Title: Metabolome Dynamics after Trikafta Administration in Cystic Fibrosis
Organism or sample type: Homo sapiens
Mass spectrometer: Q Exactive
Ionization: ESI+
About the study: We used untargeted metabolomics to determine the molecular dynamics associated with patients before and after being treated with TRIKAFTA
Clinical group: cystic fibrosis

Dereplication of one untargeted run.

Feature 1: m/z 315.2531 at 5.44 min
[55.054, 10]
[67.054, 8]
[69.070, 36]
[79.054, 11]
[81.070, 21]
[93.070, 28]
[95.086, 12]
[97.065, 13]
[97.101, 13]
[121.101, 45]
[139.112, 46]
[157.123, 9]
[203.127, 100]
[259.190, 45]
[M+H]+, C18H34O4, C(CCC)OC(=O)CCCCCCCCC(=O)OCCCC, Dibutyl sebacate [level 2] A positional isomer or stereoisomer could give the same spectrum. Compound class: Lipids and lipid-like molecules / Fatty Acyls.
Peaks: 259.190: C14H27O4+; 203.127: C10H19O4+; 139.112: C9H15O+; 121.101: C9H13+; 97.101: C7H13+; 97.065: C6H9O+; 95.086: C7H11+; 93.070: C7H9+; 81.070: C6H9+; 79.054: C6H7+; 69.070: C5H9+; 67.054: C5H7+; 55.054: C4H7+

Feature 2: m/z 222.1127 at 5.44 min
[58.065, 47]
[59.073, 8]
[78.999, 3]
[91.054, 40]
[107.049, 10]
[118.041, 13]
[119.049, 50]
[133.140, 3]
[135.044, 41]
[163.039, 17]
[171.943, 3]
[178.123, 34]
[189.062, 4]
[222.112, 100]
The ion is C12H16NO3+. (p = 1.00).
Peaks: 222.112: C12H16NO3+ precursor; 178.123: C11H16NO+; 163.039: C9H7O3+; 135.044: C8H7O2+; 119.049: C8H7O+; 118.041: C8H6O+•; 107.049: C7H7O+; 91.054: C7H7+; 58.065: C3H8N+

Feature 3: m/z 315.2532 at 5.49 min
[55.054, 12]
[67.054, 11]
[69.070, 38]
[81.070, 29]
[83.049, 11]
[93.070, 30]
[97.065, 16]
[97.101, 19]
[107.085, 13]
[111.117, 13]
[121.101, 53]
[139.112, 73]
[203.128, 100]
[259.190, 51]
C18H34O4, seen as [M+H]+. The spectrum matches Dibutyl sebacate, CCCCOC(=O)CCCCCCCCC(=O)OCCCC (MSI level 2). Stereochemistry is not determined. Class: Fatty Acyls.
Peaks: 259.190: C14H27O4+; 203.128: C10H19O4+; 139.112: C9H15O+; 121.101: C9H13+; 111.117: C8H15+; 107.085: C8H11+; 97.101: C7H13+; 97.065: C6H9O+; 93.070: C7H9+; 83.049: C5H7O+; 81.070: C6H9+; 69.070: C5H9+; 67.054: C5H7+; 55.054: C4H7+

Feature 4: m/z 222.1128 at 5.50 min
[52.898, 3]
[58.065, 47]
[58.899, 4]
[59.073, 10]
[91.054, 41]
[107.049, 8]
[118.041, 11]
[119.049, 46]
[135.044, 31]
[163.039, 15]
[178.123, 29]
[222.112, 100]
The ion is C12H16NO3+. (p = 1.00).
Peaks: 222.112: C12H16NO3+ precursor; 178.123: C11H16NO+; 163.039: C9H7O3+; 135.044: C8H7O2+; 119.049: C8H7O+; 118.041: C8H6O+•; 107.049: C7H7O+; 91.054: C7H7+; 58.065: C3H8N+

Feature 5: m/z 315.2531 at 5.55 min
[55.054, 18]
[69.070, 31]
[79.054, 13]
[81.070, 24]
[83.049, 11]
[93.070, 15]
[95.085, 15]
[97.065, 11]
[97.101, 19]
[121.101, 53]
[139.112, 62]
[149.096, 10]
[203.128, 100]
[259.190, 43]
[M+H]+ of Dibutyl sebacate (C18H34O4); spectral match. CCCCOC(=O)CCCCCCCCC(=O)OCCCC. (Lipids and lipid-like molecules / Fatty Acyls).
Peaks: 259.190: C14H27O4+; 203.128: C10H19O4+; 149.096: C10H13O+; 139.112: C9H15O+; 121.101: C9H13+; 97.101: C7H13+; 97.065: C6H9O+; 95.085: C7H11+; 93.070: C7H9+; 83.049: C5H7O+; 81.070: C6H9+; 79.054: C6H7+; 69.070: C5H9+; 55.054: C4H7+

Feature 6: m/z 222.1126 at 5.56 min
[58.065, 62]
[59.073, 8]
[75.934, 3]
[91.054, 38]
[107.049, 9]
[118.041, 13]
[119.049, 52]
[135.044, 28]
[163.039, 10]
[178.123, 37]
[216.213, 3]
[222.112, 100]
The ion is C12H16NO3+. (p = 1.00).
Peaks: 222.112: C12H16NO3+ precursor; 178.123: C11H16NO+; 163.039: C9H7O3+; 135.044: C8H7O2+; 119.049: C8H7O+; 118.041: C8H6O+•; 107.049: C7H7O+; 91.054: C7H7+; 58.065: C3H8N+

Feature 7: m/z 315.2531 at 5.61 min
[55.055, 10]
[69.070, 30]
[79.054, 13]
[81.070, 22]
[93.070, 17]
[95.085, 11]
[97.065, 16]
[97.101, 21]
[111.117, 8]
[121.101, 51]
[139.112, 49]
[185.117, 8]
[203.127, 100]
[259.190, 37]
Level 2: Dibutyl sebacate | C18H34O4 | [M+H]+ | C(CC)COC(=O)CCCCCCCCC(=O)OCCCC. Compound class: Lipids and lipid-like molecules > Fatty Acyls.
Peaks: 259.190: C14H27O4+; 203.127: C10H19O4+; 185.117: C10H17O3+; 139.112: C9H15O+; 121.101: C9H13+; 111.117: C8H15+; 97.101: C7H13+; 97.065: C6H9O+; 95.085: C7H11+; 93.070: C7H9+; 81.070: C6H9+; 79.054: C6H7+; 69.070: C5H9+; 55.055: C4H7+

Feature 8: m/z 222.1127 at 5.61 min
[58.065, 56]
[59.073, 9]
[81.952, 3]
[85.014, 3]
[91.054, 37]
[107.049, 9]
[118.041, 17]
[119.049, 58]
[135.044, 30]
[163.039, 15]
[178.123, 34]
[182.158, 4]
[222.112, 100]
The ion is C12H16NO3+. (p = 1.00).
Peaks: 222.112: C12H16NO3+ precursor; 178.123: C11H16NO+; 163.039: C9H7O3+; 135.044: C8H7O2+; 119.049: C8H7O+; 118.041: C8H6O+•; 107.049: C7H7O+; 91.054: C7H7+; 58.065: C3H8N+

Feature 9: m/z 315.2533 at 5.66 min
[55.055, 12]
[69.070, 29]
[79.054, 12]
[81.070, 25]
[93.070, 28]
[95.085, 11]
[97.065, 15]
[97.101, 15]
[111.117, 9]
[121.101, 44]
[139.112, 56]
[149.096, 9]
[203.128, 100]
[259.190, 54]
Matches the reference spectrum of Dibutyl sebacate. Formula C18H34O4, ion [M+H]+, structure CCCCOC(=O)CCCCCCCCC(=O)OCCCC. Stereochemistry is not determined. Compound class: Lipids and lipid-like molecules / Fatty Acyls.
Peaks: 259.190: C14H27O4+; 203.128: C10H19O4+; 149.096: C10H13O+; 139.112: C9H15O+; 121.101: C9H13+; 111.117: C8H15+; 97.101: C7H13+; 97.065: C6H9O+; 95.085: C7H11+; 93.070: C7H9+; 81.070: C6H9+; 79.054: C6H7+; 69.070: C5H9+; 55.055: C4H7+

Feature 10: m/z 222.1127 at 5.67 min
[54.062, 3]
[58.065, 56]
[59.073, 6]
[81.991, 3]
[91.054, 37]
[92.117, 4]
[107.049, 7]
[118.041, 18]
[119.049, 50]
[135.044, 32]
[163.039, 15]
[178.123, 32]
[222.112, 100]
The ion is C12H16NO3+. (p = 1.00).
Peaks: 222.112: C12H16NO3+ precursor; 178.123: C11H16NO+; 163.039: C9H7O3+; 135.044: C8H7O2+; 119.049: C8H7O+; 118.041: C8H6O+•; 107.049: C7H7O+; 91.054: C7H7+; 58.065: C3H8N+

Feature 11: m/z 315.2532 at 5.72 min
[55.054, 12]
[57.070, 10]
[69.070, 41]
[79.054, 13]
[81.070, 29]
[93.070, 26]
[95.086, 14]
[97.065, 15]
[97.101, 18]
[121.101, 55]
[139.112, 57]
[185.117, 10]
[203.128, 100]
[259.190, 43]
Putatively Dibutyl sebacate (C18H34O4, [M+H]+): CCCCOC(=O)CCCCCCCCC(=O)OCCCC. Class: Lipids and lipid-like molecules > Fatty Acyls.
Peaks: 259.190: C14H27O4+; 203.128: C10H19O4+; 185.117: C10H17O3+; 139.112: C9H15O+; 121.101: C9H13+; 97.101: C7H13+; 97.065: C6H9O+; 95.086: C7H11+; 93.070: C7H9+; 81.070: C6H9+; 79.054: C6H7+; 69.070: C5H9+; 57.070: C4H9+; 55.054: C4H7+

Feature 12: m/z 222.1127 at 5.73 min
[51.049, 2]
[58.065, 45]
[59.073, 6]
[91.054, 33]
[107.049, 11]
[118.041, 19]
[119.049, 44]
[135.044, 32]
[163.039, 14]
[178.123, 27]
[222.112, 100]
The ion is C12H16NO3+. (p = 1.00).
Peaks: 222.112: C12H16NO3+ precursor; 178.123: C11H16NO+; 163.039: C9H7O3+; 135.044: C8H7O2+; 119.049: C8H7O+; 118.041: C8H6O+•; 107.049: C7H7O+; 91.054: C7H7+; 58.065: C3H8N+

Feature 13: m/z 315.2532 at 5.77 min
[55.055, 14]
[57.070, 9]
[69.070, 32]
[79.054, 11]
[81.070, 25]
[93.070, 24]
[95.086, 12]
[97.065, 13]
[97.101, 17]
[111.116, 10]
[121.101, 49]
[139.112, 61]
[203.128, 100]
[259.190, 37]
[M+H]+ of Dibutyl sebacate (C18H34O4); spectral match. CCCCOC(=O)CCCCCCCCC(=O)OCCCC. Compound class: Lipids and lipid-like molecules / Fatty Acyls.
Peaks: 259.190: C14H27O4+; 203.128: C10H19O4+; 139.112: C9H15O+; 121.101: C9H13+; 111.116: C8H15+; 97.101: C7H13+; 97.065: C6H9O+; 95.086: C7H11+; 93.070: C7H9+; 81.070: C6H9+; 79.054: C6H7+; 69.070: C5H9+; 57.070: C4H9+; 55.055: C4H7+

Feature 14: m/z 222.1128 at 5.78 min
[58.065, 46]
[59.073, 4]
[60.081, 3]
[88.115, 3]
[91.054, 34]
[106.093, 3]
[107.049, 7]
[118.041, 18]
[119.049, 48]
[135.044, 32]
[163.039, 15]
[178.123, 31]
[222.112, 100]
The ion is C12H16NO3+. (p = 1.00).
Peaks: 222.112: C12H16NO3+ precursor; 178.123: C11H16NO+; 163.039: C9H7O3+; 135.044: C8H7O2+; 119.049: C8H7O+; 118.041: C8H6O+•; 107.049: C7H7O+; 91.054: C7H7+; 60.081: C3H10N+; 58.065: C3H8N+

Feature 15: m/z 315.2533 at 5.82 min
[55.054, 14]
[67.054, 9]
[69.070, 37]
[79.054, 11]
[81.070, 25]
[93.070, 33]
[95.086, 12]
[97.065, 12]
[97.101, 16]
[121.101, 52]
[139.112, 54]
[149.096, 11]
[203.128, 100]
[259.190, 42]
Level 2: Dibutyl sebacate | C18H34O4 | [M+H]+ | CCCCOC(=O)CCCCCCCCC(=O)OCCCC Isomers are not excluded. Class: Lipids and lipid-like molecules / Fatty Acyls.
Peaks: 259.190: C14H27O4+; 203.128: C10H19O4+; 149.096: C10H13O+; 139.112: C9H15O+; 121.101: C9H13+; 97.101: C7H13+; 97.065: C6H9O+; 95.086: C7H11+; 93.070: C7H9+; 81.070: C6H9+; 79.054: C6H7+; 69.070: C5H9+; 67.054: C5H7+; 55.054: C4H7+

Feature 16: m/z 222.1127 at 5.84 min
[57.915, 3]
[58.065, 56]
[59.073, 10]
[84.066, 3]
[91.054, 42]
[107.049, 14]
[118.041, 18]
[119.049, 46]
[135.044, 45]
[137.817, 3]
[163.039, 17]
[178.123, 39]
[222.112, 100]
The ion is C12H16NO3+. (p = 1.00).
Peaks: 222.112: C12H16NO3+ precursor; 178.123: C11H16NO+; 163.039: C9H7O3+; 135.044: C8H7O2+; 119.049: C8H7O+; 118.041: C8H6O+•; 107.049: C7H7O+; 91.054: C7H7+; 58.065: C3H8N+

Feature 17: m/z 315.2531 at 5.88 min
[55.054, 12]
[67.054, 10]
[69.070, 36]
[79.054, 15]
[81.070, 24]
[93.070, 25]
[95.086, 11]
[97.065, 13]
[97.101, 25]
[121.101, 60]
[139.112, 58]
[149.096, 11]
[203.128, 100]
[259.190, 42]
Putatively Dibutyl sebacate (C18H34O4, [M+H]+): CCCCOC(=O)CCCCCCCCC(=O)OCCCC Regioisomers cannot be ruled out by MS2. Belongs to Lipids and lipid-like molecules > Fatty Acyls.
Peaks: 259.190: C14H27O4+; 203.128: C10H19O4+; 149.096: C10H13O+; 139.112: C9H15O+; 121.101: C9H13+; 97.101: C7H13+; 97.065: C6H9O+; 95.086: C7H11+; 93.070: C7H9+; 81.070: C6H9+; 79.054: C6H7+; 69.070: C5H9+; 67.054: C5H7+; 55.054: C4H7+

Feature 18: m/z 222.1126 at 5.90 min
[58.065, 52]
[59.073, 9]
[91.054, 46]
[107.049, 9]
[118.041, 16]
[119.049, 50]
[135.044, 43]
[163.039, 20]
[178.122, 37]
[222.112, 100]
The ion is C12H16NO3+. (p = 1.00).
Peaks: 222.112: C12H16NO3+ precursor; 178.122: C11H16NO+; 163.039: C9H7O3+; 135.044: C8H7O2+; 119.049: C8H7O+; 118.041: C8H6O+•; 107.049: C7H7O+; 91.054: C7H7+; 58.065: C3H8N+

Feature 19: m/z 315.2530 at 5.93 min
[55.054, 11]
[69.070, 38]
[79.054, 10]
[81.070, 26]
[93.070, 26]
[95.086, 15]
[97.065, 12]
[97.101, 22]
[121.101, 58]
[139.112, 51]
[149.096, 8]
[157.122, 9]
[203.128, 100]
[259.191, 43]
Level 2: Dibutyl sebacate | C18H34O4 | [M+H]+ | CCCCOC(=O)CCCCCCCCC(=O)OCCCC. Compound class: Lipids and lipid-like molecules > Fatty Acyls.
Peaks: 259.191: C14H27O4+; 203.128: C10H19O4+; 157.122: C9H17O2+; 149.096: C10H13O+; 139.112: C9H15O+; 121.101: C9H13+; 97.101: C7H13+; 97.065: C6H9O+; 95.086: C7H11+; 93.070: C7H9+; 81.070: C6H9+; 79.054: C6H7+; 69.070: C5H9+; 55.054: C4H7+

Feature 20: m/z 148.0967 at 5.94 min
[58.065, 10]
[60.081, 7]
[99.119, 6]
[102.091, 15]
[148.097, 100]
The ion is C6H14NO3+. (p = 1.00).
Peaks: 148.097: C6H14NO3+ precursor; 102.091: C5H12NO+; 60.081: C3H10N+; 58.065: C3H8N+

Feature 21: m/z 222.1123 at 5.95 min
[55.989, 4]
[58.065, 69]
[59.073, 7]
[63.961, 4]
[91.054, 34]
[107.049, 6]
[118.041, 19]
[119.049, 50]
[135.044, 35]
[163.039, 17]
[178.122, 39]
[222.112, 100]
The ion is C12H16NO3+. (p = 1.00).
Peaks: 222.112: C12H16NO3+ precursor; 178.122: C11H16NO+; 163.039: C9H7O3+; 135.044: C8H7O2+; 119.049: C8H7O+; 118.041: C8H6O+•; 107.049: C7H7O+; 91.054: C7H7+; 58.065: C3H8N+

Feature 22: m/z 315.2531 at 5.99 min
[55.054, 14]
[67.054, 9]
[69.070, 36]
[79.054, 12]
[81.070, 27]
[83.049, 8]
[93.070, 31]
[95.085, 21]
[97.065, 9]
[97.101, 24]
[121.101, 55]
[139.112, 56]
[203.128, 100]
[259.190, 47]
Dibutyl sebacate, C18H34O4, [M+H]+, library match (level 2). SMILES C(CC)COC(=O)CCCCCCCCC(=O)OCCCC. Belongs to Lipids and lipid-like molecules / Fatty Acyls.
Peaks: 259.190: C14H27O4+; 203.128: C10H19O4+; 139.112: C9H15O+; 121.101: C9H13+; 97.101: C7H13+; 97.065: C6H9O+; 95.085: C7H11+; 93.070: C7H9+; 83.049: C5H7O+; 81.070: C6H9+; 79.054: C6H7+; 69.070: C5H9+; 67.054: C5H7+; 55.054: C4H7+

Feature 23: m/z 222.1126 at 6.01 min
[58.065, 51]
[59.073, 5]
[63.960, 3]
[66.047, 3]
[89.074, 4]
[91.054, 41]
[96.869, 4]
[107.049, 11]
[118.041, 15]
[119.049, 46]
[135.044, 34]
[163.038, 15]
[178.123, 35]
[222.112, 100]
The ion is C12H16NO3+. (p = 1.00).
Peaks: 222.112: C12H16NO3+ precursor; 178.123: C11H16NO+; 163.038: C9H7O3+; 135.044: C8H7O2+; 119.049: C8H7O+; 118.041: C8H6O+•; 107.049: C7H7O+; 91.054: C7H7+; 58.065: C3H8N+

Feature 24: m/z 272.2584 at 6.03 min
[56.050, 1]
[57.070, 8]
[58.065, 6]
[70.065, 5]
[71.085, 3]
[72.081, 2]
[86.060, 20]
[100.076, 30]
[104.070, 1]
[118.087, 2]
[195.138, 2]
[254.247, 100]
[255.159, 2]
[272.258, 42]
The ion is C16H34NO2+. (p = 1.00).
Peaks: 272.258: C16H34NO2+ precursor; 254.247: C16H32NO+; 100.076: C5H10NO+; 86.060: C4H8NO+; 70.065: C4H8N+; 58.065: C3H8N+; 57.070: C4H9+

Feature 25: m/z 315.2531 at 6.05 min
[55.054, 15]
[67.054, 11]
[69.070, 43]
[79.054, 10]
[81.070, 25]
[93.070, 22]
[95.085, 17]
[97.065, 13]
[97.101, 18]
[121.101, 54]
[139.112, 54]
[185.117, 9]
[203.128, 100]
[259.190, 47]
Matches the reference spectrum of Dibutyl sebacate. Formula C18H34O4, ion [M+H]+, structure CCCCOC(=O)CCCCCCCCC(=O)OCCCC. Compound class: Lipids and lipid-like molecules > Fatty Acyls.
Peaks: 259.190: C14H27O4+; 203.128: C10H19O4+; 185.117: C10H17O3+; 139.112: C9H15O+; 121.101: C9H13+; 97.101: C7H13+; 97.065: C6H9O+; 95.085: C7H11+; 93.070: C7H9+; 81.070: C6H9+; 79.054: C6H7+; 69.070: C5H9+; 67.054: C5H7+; 55.054: C4H7+

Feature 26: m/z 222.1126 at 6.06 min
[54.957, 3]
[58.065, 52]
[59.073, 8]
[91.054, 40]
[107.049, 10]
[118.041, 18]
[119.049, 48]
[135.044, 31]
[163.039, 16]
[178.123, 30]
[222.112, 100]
The ion is C12H16NO3+. (p = 1.00).
Peaks: 222.112: C12H16NO3+ precursor; 178.123: C11H16NO+; 163.039: C9H7O3+; 135.044: C8H7O2+; 119.049: C8H7O+; 118.041: C8H6O+•; 107.049: C7H7O+; 91.054: C7H7+; 58.065: C3H8N+

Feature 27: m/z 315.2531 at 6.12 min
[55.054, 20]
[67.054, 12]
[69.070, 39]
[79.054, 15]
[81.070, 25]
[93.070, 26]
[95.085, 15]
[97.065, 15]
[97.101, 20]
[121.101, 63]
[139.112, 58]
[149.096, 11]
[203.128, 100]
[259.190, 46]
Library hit: Dibutyl sebacate; C18H34O4; [M+H]+; CCCCOC(=O)CCCCCCCCC(=O)OCCCC. Class: Fatty Acyls.
Peaks: 259.190: C14H27O4+; 203.128: C10H19O4+; 149.096: C10H13O+; 139.112: C9H15O+; 121.101: C9H13+; 97.101: C7H13+; 97.065: C6H9O+; 95.085: C7H11+; 93.070: C7H9+; 81.070: C6H9+; 79.054: C6H7+; 69.070: C5H9+; 67.054: C5H7+; 55.054: C4H7+

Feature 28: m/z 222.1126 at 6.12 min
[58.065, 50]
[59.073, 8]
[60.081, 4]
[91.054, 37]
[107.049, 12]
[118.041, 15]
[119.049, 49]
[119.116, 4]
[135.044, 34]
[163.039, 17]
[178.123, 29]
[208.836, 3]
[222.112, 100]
The ion is C12H16NO3+. (p = 1.00).
Peaks: 222.112: C12H16NO3+ precursor; 178.123: C11H16NO+; 163.039: C9H7O3+; 135.044: C8H7O2+; 119.049: C8H7O+; 118.041: C8H6O+•; 107.049: C7H7O+; 91.054: C7H7+; 60.081: C3H10N+; 58.065: C3H8N+

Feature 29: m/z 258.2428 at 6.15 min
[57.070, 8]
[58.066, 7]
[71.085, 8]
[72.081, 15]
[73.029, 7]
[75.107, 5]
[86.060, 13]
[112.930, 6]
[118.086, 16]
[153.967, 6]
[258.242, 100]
The ion is C15H32NO2+. (p = 0.98).
Chance of each structure for C15H32NO2 [M]+: 1-carboxyethyl-decyl-dimethylazanium, CCCCCCCCCC[N+](C)(C)C(C)C(=O)O 24%; [2-(decyloxy)-2-oxoethyl]trimethylazanium, CCCCCCCCCCOC(=O)C[N+](C)(C)C 5%; none of these 71%
Peaks: 258.242: C15H32NO2+ precursor; 118.086: C5H12NO2+; 86.060: C4H8NO+; 73.029: C3H5O2+; 72.081: C4H10N+; 71.085: C5H11+; 58.066: C3H8N+; 57.070: C4H9+

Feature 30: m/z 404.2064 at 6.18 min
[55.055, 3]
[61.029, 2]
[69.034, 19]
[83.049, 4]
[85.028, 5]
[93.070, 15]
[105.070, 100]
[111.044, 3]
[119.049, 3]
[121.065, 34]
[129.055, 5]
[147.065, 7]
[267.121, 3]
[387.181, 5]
Likely formula C22H26O6 ([M+NH4]+, ion C22H30NO6+). (p = 0.97).
Chance of each structure for C22H26O6 [M+NH4]+: Cc1ccc(C2OC3COC(c4ccc(C)cc4)OC3C(C(O)CO)O2)cc1 47%; Cc1ccc(C2OCC(C(O)C(O)C3COC(c4ccc(C)cc4)O3)O2)cc1 9%; Cc1ccccc1C1OC2COC(c3ccccc3C)OC2C(C(O)CO)O1 4%; Cc1ccc(C2OCC(C3OC(c4ccc(C)cc4)OC3C(O)CO)O2)cc1 3%; none of these 37%
Peaks: 387.181: C22H27O6+; 147.065: C6H11O4+; 129.055: C6H9O3+; 121.065: C8H9O+; 105.070: C8H9+; 93.070: C7H9+; 85.028: C4H5O2+; 83.049: C5H7O+; 69.034: C4H5O+

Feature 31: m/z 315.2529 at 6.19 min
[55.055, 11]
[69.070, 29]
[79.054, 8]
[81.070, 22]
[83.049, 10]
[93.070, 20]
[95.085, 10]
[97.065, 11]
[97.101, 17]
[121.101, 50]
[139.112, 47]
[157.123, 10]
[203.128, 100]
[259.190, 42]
Level 2: Dibutyl sebacate | C18H34O4 | [M+H]+ | CCCCOC(=O)CCCCCCCCC(=O)OCCCC. Class: Fatty Acyls.
Peaks: 259.190: C14H27O4+; 203.128: C10H19O4+; 157.123: C9H17O2+; 139.112: C9H15O+; 121.101: C9H13+; 97.101: C7H13+; 97.065: C6H9O+; 95.085: C7H11+; 93.070: C7H9+; 83.049: C5H7O+; 81.070: C6H9+; 79.054: C6H7+; 69.070: C5H9+; 55.055: C4H7+

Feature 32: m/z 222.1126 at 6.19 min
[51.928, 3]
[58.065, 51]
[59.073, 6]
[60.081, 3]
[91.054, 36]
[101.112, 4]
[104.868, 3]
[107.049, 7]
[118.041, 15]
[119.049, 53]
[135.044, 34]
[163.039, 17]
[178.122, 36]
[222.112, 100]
The ion is C12H16NO3+. (p = 1.00).
Peaks: 222.112: C12H16NO3+ precursor; 178.122: C11H16NO+; 163.039: C9H7O3+; 135.044: C8H7O2+; 119.049: C8H7O+; 118.041: C8H6O+•; 107.049: C7H7O+; 91.054: C7H7+; 60.081: C3H10N+; 58.065: C3H8N+

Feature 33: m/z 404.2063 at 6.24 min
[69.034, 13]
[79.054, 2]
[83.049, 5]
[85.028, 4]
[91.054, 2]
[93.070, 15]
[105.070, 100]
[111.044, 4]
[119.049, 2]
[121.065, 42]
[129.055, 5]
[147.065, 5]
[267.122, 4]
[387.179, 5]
Likely formula C22H26O6 ([M+NH4]+, ion C22H30NO6+). (p = 0.98).
Chance of each structure for C22H26O6 [M+NH4]+: Cc1ccc(C2OC3COC(c4ccc(C)cc4)OC3C(C(O)CO)O2)cc1 47%; Cc1ccc(C2OCC(C(O)C(O)C3COC(c4ccc(C)cc4)O3)O2)cc1 9%; Cc1ccccc1C1OC2COC(c3ccccc3C)OC2C(C(O)CO)O1 4%; Cc1ccc(C2OCC(C3OC(c4ccc(C)cc4)OC3C(O)CO)O2)cc1 3%; none of these 37%
Peaks: 387.179: C22H27O6+; 267.122: C14H19O5+; 147.065: C6H11O4+; 129.055: C6H9O3+; 121.065: C8H9O+; 105.070: C8H9+; 93.070: C7H9+; 83.049: C5H7O+; 69.034: C4H5O+
